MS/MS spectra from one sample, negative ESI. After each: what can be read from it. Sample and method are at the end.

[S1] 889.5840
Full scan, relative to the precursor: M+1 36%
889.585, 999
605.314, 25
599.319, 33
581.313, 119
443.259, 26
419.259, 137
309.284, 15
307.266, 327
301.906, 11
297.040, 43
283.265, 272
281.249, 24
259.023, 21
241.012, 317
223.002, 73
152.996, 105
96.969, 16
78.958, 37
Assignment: PI 18:0_20:2, C47H87O13P, [M-H]-; phosphatidylinositol by its class-specific fragments. RT 10.7 min. Energy setting: 25.
Fragment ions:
- 96.969 = H2O4P-
- 152.996 = C3H6O5P-
- 223.002 = C6H8O7P-
- 241.012 = C6H10O8P-
- 259.023 = C6H12O9P-
- 281.249 = C18H33O2-
- 283.265 = C18H35O2-
- 307.266 = C20H35O2-
- 419.259 = C21H40O6P-
- 443.259 = C23H40O6P-
- 581.313 = C27H50O11P-
- 889.585 = C47H86O13P- (precursor)

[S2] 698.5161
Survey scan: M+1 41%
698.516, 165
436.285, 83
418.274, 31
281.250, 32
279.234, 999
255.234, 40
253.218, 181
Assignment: Composition C39H73NO7P-; not identified further. Likely class: Glycerophospholipids. RT 10.7 min. Energy setting: 25.
Fragment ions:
- 253.218 = C16H29O2-
- 255.234 = C16H31O2-
- 279.234 = C18H31O2-
- 436.285 = C21H43NO6P-
- 698.516 = C39H73NO7P- (precursor)

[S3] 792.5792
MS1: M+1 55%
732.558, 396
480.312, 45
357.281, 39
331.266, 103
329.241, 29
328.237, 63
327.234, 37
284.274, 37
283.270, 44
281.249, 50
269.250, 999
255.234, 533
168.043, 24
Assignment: phosphatidylcholine; PC 16:0_17:0; C41H82NO8P; [M+HCOO]-. RT 10.7 min. Energy setting: 25.
Fragment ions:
- 255.234 = C16H31O2-
- 269.250 = C17H33O2-
- 281.249 = C18H33O2-
- 331.266 = C22H35O2-
- 480.312 = C23H47NO7P-
- 732.558 = C40H79NO8P- loss of C2H4O2

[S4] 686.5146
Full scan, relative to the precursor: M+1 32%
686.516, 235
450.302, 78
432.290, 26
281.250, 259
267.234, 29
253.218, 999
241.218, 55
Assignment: Ion C38H73NO7P-, likely [M-H]- of C38H74NO7P; structure open. Likely class: Glycerophospholipids. RT 10.7 min. Energy setting: 25.
Fragment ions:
- 241.218 = C15H29O2-
- 253.218 = C16H29O2-
- 281.250 = C18H33O2-
- 686.516 = C38H73NO7P- (precursor)

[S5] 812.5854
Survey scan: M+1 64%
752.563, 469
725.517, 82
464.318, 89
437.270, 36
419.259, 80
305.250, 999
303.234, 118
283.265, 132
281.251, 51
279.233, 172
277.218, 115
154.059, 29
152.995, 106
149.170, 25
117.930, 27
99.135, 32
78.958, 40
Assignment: Ion C45H83NO9P-, likely [M+HCOO]- of C44H82NO7P; structure open. Likely class: Glycerophospholipids. RT 10.7 min. Energy setting: 25.
Fragment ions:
- 78.958 = O3P-
- 152.995 = C3H6O5P-
- 277.218 = C18H29O2-
- 279.233 = C18H31O2-
- 283.265 = C18H35O2-
- 303.234 = C20H31O2-
- 305.250 = C20H33O2-
- 419.259 = C28H35O3-
- 752.563 = C43H79NO7P- loss of C2H4O2

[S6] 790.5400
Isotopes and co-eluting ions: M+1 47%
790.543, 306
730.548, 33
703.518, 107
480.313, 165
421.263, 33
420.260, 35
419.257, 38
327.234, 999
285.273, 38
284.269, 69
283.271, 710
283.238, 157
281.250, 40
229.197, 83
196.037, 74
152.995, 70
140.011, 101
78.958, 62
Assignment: Ion C45H77NO8P-, likely [M-H]- of C45H78NO8P; structure open. Likely class: Glycerophospholipids. RT 10.7 min. Energy setting: 25.
Fragment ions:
- 140.011 = C6H4O4-•
- 152.995 = C3H6O5P-
- 229.197 = C17H25-
- 327.234 = C22H31O2-
- 480.313 = C30H42NO4-
- 790.543 = C45H77NO8P- (precursor)

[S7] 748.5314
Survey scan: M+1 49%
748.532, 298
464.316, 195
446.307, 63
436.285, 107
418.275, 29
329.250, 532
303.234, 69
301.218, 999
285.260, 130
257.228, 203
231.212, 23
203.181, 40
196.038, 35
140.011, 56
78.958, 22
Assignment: Ion C43H75NO7P-, likely [M-H]- of C43H76NO7P; structure open. Likely class: Glycerophospholipids. RT 10.7 min. Energy setting: 25.
Fragment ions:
- 140.011 = C2H7NO4P-
- 257.228 = C19H29-
- 285.260 = C21H33-
- 301.218 = C20H29O2-
- 303.234 = C20H31O2-
- 329.250 = C22H33O2-
- 436.285 = C21H43NO6P-
- 464.316 = C23H47NO6P-
- 748.532 = C43H75NO7P- (precursor)

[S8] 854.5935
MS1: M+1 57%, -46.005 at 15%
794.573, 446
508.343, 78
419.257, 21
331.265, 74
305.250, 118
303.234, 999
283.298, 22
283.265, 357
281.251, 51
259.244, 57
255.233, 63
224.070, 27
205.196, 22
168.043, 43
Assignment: Fragments are those of a phosphatidylcholine. Mass fits PC 18:0_20:4, C46H84NO8P, as [M+HCOO]-. RT 10.7 min. Energy setting: 25.
Fragment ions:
- 168.043 = C4H11NO4P-
- 255.233 = C16H31O2-
- 259.244 = C19H31-
- 283.265 = C18H35O2-
- 303.234 = C20H31O2-
- 305.250 = C20H33O2-
- 331.265 = C22H35O2-
- 508.343 = C25H51NO7P-
- 794.573 = C45H81NO8P- loss of C2H4O2

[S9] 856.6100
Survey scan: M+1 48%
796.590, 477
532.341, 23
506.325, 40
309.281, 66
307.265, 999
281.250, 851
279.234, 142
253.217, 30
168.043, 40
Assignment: Lipid: PC 18:1_20:2 (C46H86NO8P, [M+HCOO]-). RT 10.8 min. Energy setting: 25.
Fragment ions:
- 168.043 = C4H11NO4P-
- 279.234 = C18H31O2-
- 281.250 = C18H33O2-
- 307.265 = C20H35O2-
- 309.281 = C20H37O2-
- 796.590 = C45H83NO8P- loss of C2H4O2

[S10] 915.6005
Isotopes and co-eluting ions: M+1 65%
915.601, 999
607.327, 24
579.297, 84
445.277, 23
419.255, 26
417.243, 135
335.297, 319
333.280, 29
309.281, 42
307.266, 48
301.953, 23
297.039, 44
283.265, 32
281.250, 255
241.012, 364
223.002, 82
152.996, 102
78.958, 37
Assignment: PI 18:1_22:2, C49H89O13P, [M-H]-; phosphatidylinositol by its class-specific fragments. RT 10.8 min. Energy setting: 25.
Fragment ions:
- 152.996 = C3H6O5P-
- 223.002 = C6H8O7P-
- 241.012 = C6H10O8P-
- 281.250 = C18H33O2-
- 283.265 = C18H35O2-
- 297.039 = C9H14O9P-
- 307.266 = C20H35O2-
- 309.281 = C20H37O2-
- 333.280 = C22H37O2-
- 335.297 = C22H39O2-
- 417.243 = C21H38O6P-
- 445.277 = C30H37O3-
- 579.297 = C27H48O11P-
- 607.327 = C29H52O11P-
- 915.601 = C49H88O13P- (precursor)

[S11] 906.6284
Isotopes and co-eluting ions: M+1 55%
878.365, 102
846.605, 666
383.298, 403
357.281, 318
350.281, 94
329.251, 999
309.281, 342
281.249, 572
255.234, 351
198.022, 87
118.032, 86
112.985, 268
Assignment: phosphatidylcholine; PC 42:6; C50H88NO8P; [M+HCOO]-. RT 10.8 min. Energy setting: 25.
Fragment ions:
- 255.234 = C16H31O2-
- 281.249 = C18H33O2-
- 309.281 = C20H37O2-
- 329.251 = C22H33O2-
- 357.281 = C24H37O2-
- 846.605 = C49H85NO8P- loss of C2H4O2

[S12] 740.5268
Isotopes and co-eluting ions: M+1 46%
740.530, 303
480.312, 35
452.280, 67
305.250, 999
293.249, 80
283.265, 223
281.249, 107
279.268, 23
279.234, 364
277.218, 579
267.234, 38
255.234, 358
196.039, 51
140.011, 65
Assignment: [M-H]- of PE 36:3, C41H76NO8P (rule-based lipid annotation). RT 10.8 min. Energy setting: 25.
Fragment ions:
- 140.011 = C2H7NO4P-
- 196.039 = C5H11NO5P-
- 255.234 = C16H31O2-
- 277.218 = C18H29O2-
- 279.234 = C18H31O2-
- 281.249 = C18H33O2-
- 283.265 = C18H35O2-
- 293.249 = C19H33O2-
- 305.250 = C20H33O2-
- 452.280 = C21H43NO7P-
- 740.530 = C41H75NO8P- (precursor)

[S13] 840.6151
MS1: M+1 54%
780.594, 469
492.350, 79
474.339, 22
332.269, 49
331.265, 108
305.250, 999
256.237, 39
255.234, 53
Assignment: Ion C47H87NO9P-, likely [M+HCOO]- of C46H86NO7P; structure open. Likely class: Glycerophospholipids. RT 10.8 min. Energy setting: 25.
Fragment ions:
- 255.234 = C16H31O2-
- 305.250 = C20H33O2-
- 331.265 = C22H35O2-
- 780.594 = C45H83NO7P- loss of C2H4O2

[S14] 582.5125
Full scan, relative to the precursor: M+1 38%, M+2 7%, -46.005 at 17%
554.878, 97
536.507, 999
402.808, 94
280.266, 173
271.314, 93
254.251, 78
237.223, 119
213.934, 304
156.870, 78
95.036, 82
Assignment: Composition C35H68NO5-; not identified further. Likely class: Sphingolipids. RT 10.8 min. Energy setting: 25.
Fragment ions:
- 95.036 = C2H7O4-
- 237.223 = C16H29O-
- 254.251 = C16H32NO-
- 280.266 = C18H34NO-
- 536.507 = C34H66NO3- loss of CH2O2

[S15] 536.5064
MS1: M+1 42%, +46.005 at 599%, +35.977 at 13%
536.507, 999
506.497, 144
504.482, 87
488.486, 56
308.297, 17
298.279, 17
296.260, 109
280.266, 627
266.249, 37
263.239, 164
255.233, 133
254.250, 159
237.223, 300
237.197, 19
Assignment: Lipid Cer 34:1;O2 (C34H67NO3, [M-H]-), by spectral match. Sum composition; the individual chains are not resolved. Belongs to ceramide. May be an in-source fragment of S14. RT 10.8 min. Energy setting: 25.
Fragment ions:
- 237.223 = C16H29O-
- 254.250 = C16H32NO-
- 255.233 = C16H31O2-
- 263.239 = C18H31O-
- 280.266 = C18H34NO-
- 296.260 = C18H34NO2-
- 488.486 = C33H62NO- loss of CH4O2
- 506.497 = C33H64NO2- loss of CH2O
- 536.507 = C34H66NO3- (precursor)

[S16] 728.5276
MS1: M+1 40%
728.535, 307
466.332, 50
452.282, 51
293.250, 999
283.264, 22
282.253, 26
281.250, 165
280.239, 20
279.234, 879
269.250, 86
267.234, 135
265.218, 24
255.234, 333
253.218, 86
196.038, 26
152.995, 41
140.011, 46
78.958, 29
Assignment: Lipid: PE 35:2 (C40H76NO8P, [M-H]-). RT 10.8 min. Energy setting: 25.
Fragment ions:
- 140.011 = C2H7NO4P-
- 253.218 = C16H29O2-
- 255.234 = C16H31O2-
- 267.234 = C17H31O2-
- 269.250 = C17H33O2-
- 279.234 = C18H31O2-
- 281.250 = C18H33O2-
- 293.250 = C19H33O2-
- 466.332 = C23H49NO6P-

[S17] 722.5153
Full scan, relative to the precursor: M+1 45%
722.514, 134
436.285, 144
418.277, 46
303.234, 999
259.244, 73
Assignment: Ion C41H73NO7P-, likely [M-H]- of C41H74NO7P; structure open. Likely class: Glycerophospholipids. RT 10.8 min. Energy setting: 25.
Fragment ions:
- 259.244 = C19H31-
- 303.234 = C20H31O2-
- 436.285 = C21H43NO6P-
- 722.514 = C41H73NO7P- (precursor)

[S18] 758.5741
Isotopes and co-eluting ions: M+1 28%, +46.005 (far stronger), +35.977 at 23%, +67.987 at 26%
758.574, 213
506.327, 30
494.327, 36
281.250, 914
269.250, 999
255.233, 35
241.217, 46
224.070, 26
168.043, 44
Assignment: Composition C42H81NO8P-; not identified further. Likely class: Glycerophospholipids. RT 10.8 min. Energy setting: 25.
Fragment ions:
- 168.043 = C4H11NO4P-
- 241.217 = C15H29O2-
- 269.250 = C17H33O2-
- 281.250 = C18H33O2-
- 758.574 = C42H81NO8P- (precursor)

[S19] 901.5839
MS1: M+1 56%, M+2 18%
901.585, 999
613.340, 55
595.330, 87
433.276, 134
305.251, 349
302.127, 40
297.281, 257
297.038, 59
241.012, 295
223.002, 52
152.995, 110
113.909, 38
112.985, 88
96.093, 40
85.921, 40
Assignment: phosphatidylinositol; PI 19:0_20:3; C48H87O13P; [M-H]-. RT 10.8 min. Energy setting: 25.
Fragment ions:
- 152.995 = C3H6O5P-
- 223.002 = C6H8O7P-
- 241.012 = C6H10O8P-
- 297.281 = C19H37O2-
- 433.276 = C29H37O3-
- 901.585 = C48H86O13P- (precursor)

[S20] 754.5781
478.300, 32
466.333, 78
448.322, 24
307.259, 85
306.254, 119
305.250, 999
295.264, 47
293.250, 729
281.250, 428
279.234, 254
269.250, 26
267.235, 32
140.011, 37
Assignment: Ion C43H81NO7P-, likely [M-H]- of C43H82NO7P; structure open. Likely class: Glycerophospholipids. RT 10.8 min. Energy setting: 25.
Fragment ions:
- 279.234 = C18H31O2-
- 281.250 = C18H33O2-
- 293.250 = C19H33O2-
- 295.264 = C19H35O2-
- 305.250 = C20H33O2-
- 466.333 = C23H49NO6P-

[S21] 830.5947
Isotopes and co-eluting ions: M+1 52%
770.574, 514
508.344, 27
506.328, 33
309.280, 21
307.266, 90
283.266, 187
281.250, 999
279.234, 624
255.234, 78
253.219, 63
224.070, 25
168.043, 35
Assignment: Head-group and chain ions give phosphatidylcholine: PC 18:1_18:1, C44H84NO8P, [M+HCOO]-. RT 10.8 min. Energy setting: 25.
Fragment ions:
- 253.219 = C16H29O2-
- 255.234 = C16H31O2-
- 279.234 = C18H31O2-
- 281.250 = C18H33O2-
- 283.266 = C18H35O2-
- 307.266 = C20H35O2-
- 770.574 = C43H81NO8P- loss of C2H4O2

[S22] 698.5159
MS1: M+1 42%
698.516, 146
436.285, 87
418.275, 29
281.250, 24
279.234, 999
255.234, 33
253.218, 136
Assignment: Ion C39H73NO7P-, likely [M-H]- of C39H74NO7P; structure open. Likely class: Glycerophospholipids. RT 10.8 min. Energy setting: 25.
Fragment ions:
- 253.218 = C16H29O2-
- 279.234 = C18H31O2-
- 436.285 = C21H43NO6P-
- 698.516 = C39H73NO7P- (precursor)

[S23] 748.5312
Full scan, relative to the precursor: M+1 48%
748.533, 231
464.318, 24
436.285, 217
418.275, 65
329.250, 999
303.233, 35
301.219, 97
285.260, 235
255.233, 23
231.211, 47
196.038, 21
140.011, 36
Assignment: Ion C43H75NO7P-, likely [M-H]- of C43H76NO7P; structure open. Likely class: Glycerophospholipids. RT 10.9 min. Energy setting: 25.
Fragment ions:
- 285.260 = C21H33-
- 301.219 = C20H29O2-
- 329.250 = C22H33O2-
- 418.275 = C21H41NO5P-
- 436.285 = C21H43NO6P-
- 748.533 = C43H75NO7P- (precursor)

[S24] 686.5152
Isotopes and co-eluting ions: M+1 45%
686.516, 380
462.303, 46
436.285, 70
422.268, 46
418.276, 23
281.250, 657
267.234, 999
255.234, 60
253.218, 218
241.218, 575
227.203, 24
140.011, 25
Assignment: Ion C38H73NO7P-, likely [M-H]- of C38H74NO7P; structure open. Likely class: Glycerophospholipids. RT 10.9 min. Energy setting: 25.
Fragment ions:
- 241.218 = C15H29O2-
- 253.218 = C16H29O2-
- 255.234 = C16H31O2-
- 267.234 = C17H31O2-
- 281.250 = C18H33O2-
- 422.268 = C20H41NO6P-
- 436.285 = C21H43NO6P-
- 686.516 = C38H73NO7P- (precursor)

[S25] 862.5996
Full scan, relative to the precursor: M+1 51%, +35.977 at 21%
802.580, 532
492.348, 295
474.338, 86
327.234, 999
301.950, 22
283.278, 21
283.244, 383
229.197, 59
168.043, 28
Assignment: Ion C49H85NO9P-, likely [M+HCOO]- of C48H84NO7P; structure open. Likely class: Glycerophospholipids. RT 10.9 min. Energy setting: 25.
Fragment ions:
- 229.197 = C17H25-
- 283.244 = C21H31-
- 327.234 = C22H31O2-
- 474.338 = C25H49NO5P-
- 802.580 = C47H81NO7P- loss of C2H4O2

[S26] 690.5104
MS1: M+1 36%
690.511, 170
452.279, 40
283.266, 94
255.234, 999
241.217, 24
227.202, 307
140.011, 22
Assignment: Head-group and chain ions give phosphatidylethanolamine: PE 16:0_16:0, C37H74NO8P, [M-H]-. RT 10.9 min. Energy setting: 25.
Fragment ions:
- 227.202 = C14H27O2-
- 255.234 = C16H31O2-
- 283.266 = C18H35O2-
- 690.511 = C37H73NO8P- (precursor)

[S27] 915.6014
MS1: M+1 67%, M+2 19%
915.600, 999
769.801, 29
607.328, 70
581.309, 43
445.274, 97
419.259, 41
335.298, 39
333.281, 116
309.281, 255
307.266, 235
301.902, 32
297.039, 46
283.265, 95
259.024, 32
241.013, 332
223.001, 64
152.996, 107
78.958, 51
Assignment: Level 3: PI 40:3 | C49H89O13P | [M-H]-. Only the total of carbons and double bonds is known. RT 10.9 min. Energy setting: 25.
Fragment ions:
- 152.996 = C3H6O5P-
- 241.013 = C6H10O8P-
- 259.024 = C6H12O9P-
- 283.265 = C18H35O2-
- 297.039 = C9H14O9P-
- 307.266 = C20H35O2-
- 309.281 = C20H37O2-
- 333.281 = C22H37O2-
- 445.274 = C23H42O6P-
- 607.328 = C29H52O11P-
- 915.600 = C49H88O13P- (precursor)

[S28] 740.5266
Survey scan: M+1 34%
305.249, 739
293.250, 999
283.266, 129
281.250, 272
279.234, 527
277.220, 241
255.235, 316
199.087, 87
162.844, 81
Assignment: Ion C41H75NO8P-, likely [M-H]- of C41H76NO8P; structure open. Likely class: Glycerophospholipids. RT 10.9 min. Energy setting: 25.
Fragment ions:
- 279.234 = C18H31O2-
- 281.250 = C18H33O2-
- 283.266 = C18H35O2-
- 293.250 = C19H33O2-
- 305.249 = C20H33O2-

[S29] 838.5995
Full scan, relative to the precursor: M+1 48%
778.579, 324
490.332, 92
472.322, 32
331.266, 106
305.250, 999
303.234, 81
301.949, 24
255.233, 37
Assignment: Ion C47H85NO9P-, likely [M+HCOO]- of C46H84NO7P; structure open. Likely class: Glycerophospholipids. RT 10.9 min. Energy setting: 25.
Fragment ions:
- 303.234 = C20H31O2-
- 305.250 = C20H33O2-
- 331.266 = C22H35O2-
- 490.332 = C25H49NO6P-
- 778.579 = C45H81NO7P- loss of C2H4O2

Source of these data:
Sample origin: Homo sapiens
MS platform: ABI Sciex 6600 TripleTOF
Preparation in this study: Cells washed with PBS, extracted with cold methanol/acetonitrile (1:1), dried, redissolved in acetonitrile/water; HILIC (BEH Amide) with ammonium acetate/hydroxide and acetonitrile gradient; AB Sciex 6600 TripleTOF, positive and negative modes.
Genotype: circLARP2 knockout
Material: Cultured cells
Strain: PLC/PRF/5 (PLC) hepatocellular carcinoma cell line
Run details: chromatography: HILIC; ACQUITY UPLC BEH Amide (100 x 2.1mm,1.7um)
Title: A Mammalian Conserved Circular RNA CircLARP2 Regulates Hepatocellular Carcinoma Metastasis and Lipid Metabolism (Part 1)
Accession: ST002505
